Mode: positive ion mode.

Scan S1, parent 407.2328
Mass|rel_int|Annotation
186.0915|100|C12H12NO+
407.2339|87|C25H31N2O3+ (precursor)
160.0758|39|C10H10NO+
187.0995|35|C12H13NO+•
218.1418|27|C13H18N2O+•
217.1343|6|C13H17N2O+
ID: C25H31N2O3+; most likely C25H30N2O3 as [M+H]+. No structure assigned. Estimated probability 0.83. Energy setting: 27.5.
Structure candidates for C25H30N2O3 [M+H]+, most likely first: COc1ccc(C2(CNC(=O)c3ccc4ccn(C(C)C)c4c3)CCOCC2)cc1, p=20%; COc1ccc(C2(CNC(=O)c3cn(C(C)C)c4ccccc34)CCOCC2)cc1, p=9%; COc1ccc(C2(CNC(=O)c3cccc4c3ccn4C(C)C)CCOCC2)cc1, p=4%; none of these, p=67%

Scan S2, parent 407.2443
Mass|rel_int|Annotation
407.2442|100|C24H31N4O2+ (precursor)
237.1024|34|C15H13N2O+
333.1599|24|C21H21N2O2+ (C3H10N2 lost)
263.1180|23|C17H15N2O+
336.1714|19|C20H22N3O2+ (C4H9N lost)
291.1494|15|C19H19N2O+
112.1122|12|C7H14N+
291.1134|10|C18H15N2O2+
390.2174|10|C24H28N3O2+ (NH3 lost)
84.0814|8|C5H10N+
58.0659|5|C3H8N+
100.0760|5|C5H10NO+
279.1126|3|C17H15N2O2+
129.1388|3|C7H17N2+
ID: Ion formula probably C24H31N4O2+. Estimated probability 0.64. Energy setting: 27.5.

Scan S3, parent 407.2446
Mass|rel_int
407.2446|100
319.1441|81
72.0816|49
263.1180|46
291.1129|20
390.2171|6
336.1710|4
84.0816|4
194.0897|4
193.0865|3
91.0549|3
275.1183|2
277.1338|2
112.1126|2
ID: No annotation. Energy setting: 27.5.

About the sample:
Species named by the depositors: Selaginella moellendorffii
Acquired on: Q Exactive
Study: Reference metabolome of Selaginella moellendorffii, several tissues, redundant spectra removed
